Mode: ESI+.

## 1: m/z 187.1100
55.055:19[C4H7+] 67.054:12 79.054:13 81.070:20[C6H9+] 93.070:13 95.085:20[C7H11+ (loss of C6H4O)] 105.070:13 107.049:78[C7H7O+ (loss of C6H8)] 109.101:9 117.070:21[C9H9+ (loss of C4H6O)] 121.065:26[C8H9O+ (loss of C5H6)] 123.080:32[C8H11O+ (loss of C5H4)] 127.075:12 131.049:22[C9H7O+ (loss of C4H8)] 131.085:14 133.065:111[C9H9O+ (loss of C4H6)] 133.101:18 134.068:10 141.091:11 145.065:453[C10H9O+ (loss of C3H6)] 146.068:47 159.080:96[C11H11O+ (loss of C2H4)] 159.117:27[C12H15+ (loss of CO)] 160.084:11 169.101:11 175.027:10 185.096:9 187.112:999[C13H15O+ precursor]
Call: The ion is C13H15O+. It comes off at 2.3 min.

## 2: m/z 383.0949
85.029:101[C4H5O2+] 93.070:14[C7H9+] 97.028:28[C5H5O2+] 103.039:87[C4H7O3+] 121.913:12 122.853:11 127.039:90[C6H7O3+] 140.068:126 145.049:73[C6H9O4+] 157.050:27[C7H9O4+] 163.060:25[C6H11O5+] 183.100:96[C8H16NaO3+] 185.042:216[C6H10NaO5+] 217.075:18 221.042:136[C9H10NaO5+] 223.094:51[C10H16NaO4+] 274.949:12 313.321:12 383.095:999[C15H20NaO10+ precursor]
Call: C15H20NaO10+; most likely C15H20O10 as [M+Na]+. No structure assigned. It comes off at 1.1 min.
Chance of each structure for C15H20O10 [M+Na]+: Glucosyringic acid, COc1cc(C(=O)O)cc(OC)c1OC1OC(CO)C(O)C(O)C1O: 0.06; Benzoic acid + 1O, 2MeO, O-Hex, COc1cc(C(=O)OC2OC(CO)C(O)C(O)C2O)cc(OC)c1O: 0.04; something else: 0.90

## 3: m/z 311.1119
61.029:82[C2H5O2+] 70.066:123 73.029:73[C3H5O2+] 85.029:108[C4H5O2+] 97.028:76[C5H5O2+] 99.044:106[C5H7O2+] 101.060:86[C5H9O2+] 103.039:270[C4H7O3+] 112.087:84 181.086:75[C10H13O3+] 191.070:133[C11H11O3+] 192.078:207[C11H12O3+•] 195.102:72[C11H15O3+] 197.081:464[C10H13O4+] 206.057:283[C11H10O4+•] 209.081:123[C11H13O4+] 220.073:94 221.081:999[C12H13O4+ (loss of C3H6O3)] 222.084:112 223.096:218[C12H15O4+ (loss of C3H4O3)] 236.068:389[C12H12O5+•] 247.096:113[C14H15O4+ (loss of CH2O2 + H2O)] 249.074:78 251.091:274[C13H15O5+ (loss of C2H4O2)] 275.091:125[C15H15O5+ (loss of 2 H2O)] 293.101:96[C15H17O6+ (loss of H2O)] 293.136:71 311.110:176[C15H19O7+ precursor]
Call: Ion C15H19O7+; neutral C15H18O7, RDBE 7; structure open. It comes off at 1.7 min.

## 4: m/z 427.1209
54.071:43 124.842:47 137.060:94[C8H9O2+] 140.068:210 181.084:126[C8H14NaO3+] 221.081:52[C12H13O4+] 225.109:443[C10H18NaO4+] 256.292:52 269.136:66 394.676:67 427.121:999[C17H24NaO11+ precursor]
Call: C17H24NaO11+; most likely C17H24O11 as [M+Na]+. No structure assigned. Another ion of the same compound would help confirm this. It comes off at 1.2 min.

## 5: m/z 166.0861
56.965:56 79.054:49[C6H7+ (loss of C3H5NO2)] 84.960:743 87.044:60[C4H7O2+ (loss of C5H5N)] 93.070:42[C7H9+ (loss of C2H3NO2)] 94.065:28 95.049:63[C6H7O+ (loss of C3H5NO)] 102.970:129 105.033:591[C7H5O+ (loss of C2H7NO)] 107.049:47[C7H7O+ (loss of C2H5NO)] 107.085:38[C8H11+ (loss of CHNO2)] 109.029:30 109.065:38[C7H9O+ (loss of C2H3NO)] 119.049:29 120.081:199[C8H10N+ (loss of CH2O2)] 120.981:46 121.065:50[C8H9O+ (loss of CH3NO)] 123.044:114[C7H7O2+ (loss of C2H5N)] 123.081:34[C8H11O+ (loss of HNCO)] 124.087:33 125.060:31 125.986:30 143.996:48 147.055:43 148.076:802[C9H10NO+ (loss of H2O)] 149.060:39[C9H9O2+ (loss of NH3)] 149.080:73 166.086:999[C9H12NO2+ precursor]
Call: The ion is C9H12NO2+. It comes off at 0.4 min.

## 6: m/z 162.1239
55.018:18 56.965:20 57.034:19 61.029:18 69.034:56[C4H5O+ (loss of C2H11N3O)] 70.065:999[C4H8N+ (loss of C2H8N2O2)] 71.049:20 71.069:46 73.029:23 74.060:13 84.960:21 85.029:128[C4H5O2+ (loss of C2H11N3)] 85.065:56[C5H9O+ (loss of CH7N3O)] 86.060:16 88.076:27 91.023:16 97.028:25 99.044:21 101.023:15 103.039:13 105.034:133 112.087:223[C5H10N3+ (loss of CH6O2)] 113.090:15 120.066:15 127.039:23 130.098:74[C5H12N3O+ (loss of CH4O)] 144.113:105[C6H14N3O+ (loss of H2O)] 162.124:27[C6H16N3O2+ precursor]
Call: C6H16N3O2+; most likely C6H15N3O2 as [M+H]+. No structure assigned. It comes off at 0.4 min.

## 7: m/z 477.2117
59.050:37 81.070:58[C6H9+] 85.029:166[C4H5O2+] 97.028:38 99.044:49[C5H7O2+] 99.080:260[C6H11O+] 103.039:35 107.049:47[C7H7O+] 125.096:51[C8H13O+] 127.039:60[C6H7O3+] 197.060:59[C13H9O2+] 199.075:94[C13H11O2+] 211.075:196[C14H11O2+] 213.091:102[C14H13O2+] 223.076:299[C15H11O2+] 224.078:60 225.092:66[C15H13O2+] 233.097:40 237.091:355[C16H13O2+] 238.096:85 251.107:173[C17H15O2+] 252.110:37 261.127:135[C19H17O+] 279.138:999[C19H19O2+] 280.141:224 297.148:933[C19H21O3+] 298.151:206 447.347:46
Call: C25H33O9+; most likely C25H32O9 as [M+H]+. No structure assigned. It comes off at 2.4 min.

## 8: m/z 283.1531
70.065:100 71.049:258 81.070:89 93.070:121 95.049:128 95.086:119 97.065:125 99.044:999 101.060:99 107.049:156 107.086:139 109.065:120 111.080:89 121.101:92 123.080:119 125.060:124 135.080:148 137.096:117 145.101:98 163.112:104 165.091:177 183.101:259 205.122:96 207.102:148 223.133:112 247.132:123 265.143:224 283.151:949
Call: No confident match or formula. It comes off at 2.3 min.

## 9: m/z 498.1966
69.034:14 81.034:40 85.028:25 97.028:27 99.044:12 107.049:20 109.028:31 125.060:29 127.039:20 137.060:35 140.047:19 149.059:17 151.039:639[C8H7O3+] 152.042:53 153.054:14 155.070:35 169.050:113[C8H9O4+] 177.055:35 181.049:999[C9H9O4+] 182.053:89 199.060:92[C9H11O5+] 295.080:68[C14H15O7+] 313.091:40[C14H17O8+] 325.091:59[C15H17O8+] 326.094:12 343.103:63[C15H19O9+] 344.106:12 447.349:13
Call: C23H32NO11+; most likely C23H28O11 as [M+NH4]+. No structure assigned. It comes off at 2.2 min.

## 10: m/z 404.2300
67.055:36 85.029:77[C4H5O2+] 85.065:90[C5H9O+] 87.044:225[C4H7O2+] 89.060:50[C4H9O2+] 95.086:390[C7H11+] 107.086:42[C8H11+] 113.060:157[C6H9O2+] 119.086:99[C9H11+] 121.101:54[C9H13+] 123.080:261[C8H11O+] 123.117:132[C9H15+] 131.070:32 133.086:37 135.117:174[C10H15+] 147.117:92[C11H15+] 149.096:261[C10H13O+] 150.099:34 151.148:58[C11H19+] 161.133:154[C12H17+] 163.112:122[C11H15O+] 165.127:89[C11H17O+] 179.143:49[C12H19O+] 189.127:221[C13H17O+] 190.131:34 207.138:999[C13H19O2+] 208.142:143 225.149:47[C13H21O3+]
Call: C19H34NO8+; most likely C19H30O8 as [M+NH4]+. No structure assigned. It comes off at 1.8 min.

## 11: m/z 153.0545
55.055:11 56.965:26 65.039:14 67.055:26 71.049:15 79.054:34 81.070:41[C6H9+ (loss of C2O3)] 83.049:11 91.054:11 93.033:10 93.070:86 95.049:999[C6H7O+ (loss of C2H2O2)] 96.053:67 97.065:10 107.086:89 109.065:23 110.036:59 111.044:64[C6H7O2+ (loss of C2H2O)] 111.080:48 125.060:194[C7H9O2+ (loss of CO)] 125.096:18 126.063:14 135.044:11 135.080:50 135.117:19 139.039:90[C7H7O3+ (loss of CH2)] 153.055:110[C8H9O3+ precursor]
Call: The ion is C8H9O3+. May be an in-source fragment. It comes off at 1.7 min.

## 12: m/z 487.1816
81.034:117[C5H5O+] 85.029:459[C4H5O2+] 99.044:106[C5H7O2+] 103.039:324[C4H7O3+] 109.028:185[C6H5O2+] 127.039:745[C6H7O3+] 145.050:441[C6H9O4+] 177.055:72[C10H9O3+] 181.086:547[C10H13O3+] 183.065:151[C9H11O4+] 187.075:115[C12H11O2+] 191.070:98[C11H11O3+] 193.086:165[C11H13O3+] 195.101:133[C11H15O3+] 209.081:999[C11H13O4+] 210.084:97 211.097:123[C11H15O4+] 219.102:126[C13H15O3+] 223.097:266[C12H15O4+] 229.088:75 235.096:110[C13H15O4+] 241.141:81 247.097:281[C14H15O4+] 261.112:190[C15H17O4+] 265.107:276[C14H17O5+] 289.107:383[C16H17O5+] 307.117:216[C16H19O6+] 325.128:70[C16H21O7+]
Call: The ion is C22H31O12+. It comes off at 1.8 min.

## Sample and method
Sample origin: Homo sapiens
Mass spectrometer: Q Exactive
Study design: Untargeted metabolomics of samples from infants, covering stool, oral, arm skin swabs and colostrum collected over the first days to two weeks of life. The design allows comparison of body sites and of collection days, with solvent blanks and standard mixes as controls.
Run details: method: C18 reverse phase, positive ESI, Q Exactive; time: day 6; extract: ethanol-water (9:1); material: arm skin swab
